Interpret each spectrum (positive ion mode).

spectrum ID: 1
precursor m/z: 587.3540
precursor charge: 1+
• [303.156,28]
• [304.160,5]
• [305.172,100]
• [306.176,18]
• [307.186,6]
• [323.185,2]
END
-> Ion formula C32H52NaO8+; adduct and structure open. Retention 283 s.
Annotated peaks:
- m/z 305.172 C16H26NaO4+
- m/z 303.156 C16H24NaO4+

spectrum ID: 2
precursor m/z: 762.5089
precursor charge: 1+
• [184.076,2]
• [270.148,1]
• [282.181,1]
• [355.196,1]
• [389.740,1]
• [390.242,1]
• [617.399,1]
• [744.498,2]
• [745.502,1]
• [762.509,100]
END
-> The ion is best explained as C43H73NO8P+. Retention 366 s.
Annotated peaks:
- m/z 762.509 C43H73NO8P+ precursor
- m/z 744.498 C43H71NO7P+ (H2O lost)
- m/z 617.399 C36H58O6P+
- m/z 390.242 C19H37NO5P+
- m/z 355.196 C25H25NO+•
- m/z 270.148 C10H25NO5P+
- m/z 184.076 C12H10NO+

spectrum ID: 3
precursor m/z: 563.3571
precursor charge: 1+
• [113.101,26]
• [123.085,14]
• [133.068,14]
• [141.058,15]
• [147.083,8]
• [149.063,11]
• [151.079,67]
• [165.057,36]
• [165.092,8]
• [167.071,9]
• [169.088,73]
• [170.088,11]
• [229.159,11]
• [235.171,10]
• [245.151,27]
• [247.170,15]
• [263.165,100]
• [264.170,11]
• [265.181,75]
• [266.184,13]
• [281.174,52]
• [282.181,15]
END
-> Ion formula C32H51O8+; adduct and structure open. Retention 345 s.
Annotated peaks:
- m/z 281.174 C16H25O4+
- m/z 265.181 C16H25O3+
- m/z 263.165 C16H23O3+
- m/z 247.170 C16H23O2+
- m/z 235.171 C15H23O2+
- m/z 229.159 C16H21O+
- m/z 167.071 C9H11O3+
- m/z 165.092 C10H13O2+
- m/z 165.057 C9H9O3+

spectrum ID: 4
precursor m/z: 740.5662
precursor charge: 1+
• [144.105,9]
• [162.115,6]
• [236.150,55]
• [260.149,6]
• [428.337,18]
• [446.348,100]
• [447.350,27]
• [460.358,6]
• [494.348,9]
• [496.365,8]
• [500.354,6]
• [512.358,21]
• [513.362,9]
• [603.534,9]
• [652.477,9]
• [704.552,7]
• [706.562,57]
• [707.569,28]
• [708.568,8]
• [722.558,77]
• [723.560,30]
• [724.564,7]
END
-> Best ion formula, uncertain: C42H78NO9+. Retention 494 s.
Annotated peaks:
- m/z 722.558 C42H76NO8+ (H2O lost)
- m/z 704.552 C42H74NO7+ (2 H2O lost)
- m/z 652.477 C37H66NO8+ (C5H12O lost)
- m/z 603.534 C39H71O4+
- m/z 512.358 C28H50NO7+
- m/z 496.365 C28H50NO6+
- m/z 494.348 C28H48NO6+
- m/z 446.348 C24H48NO6+
- m/z 428.337 C24H46NO5+
- m/z 260.149 C12H22NO5+
- m/z 236.150 C10H22NO5+

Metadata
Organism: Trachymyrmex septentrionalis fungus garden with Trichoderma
Acquired on: impact
Preparation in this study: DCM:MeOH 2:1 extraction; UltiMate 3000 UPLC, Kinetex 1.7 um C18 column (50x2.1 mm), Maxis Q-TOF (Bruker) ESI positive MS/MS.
Sample metadata: extract: dichloromethane-methanol 2:1; material: fungus garden
Dataset: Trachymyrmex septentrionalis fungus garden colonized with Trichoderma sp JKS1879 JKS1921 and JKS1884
Tags: Fungus garden, Trichoderma
Repository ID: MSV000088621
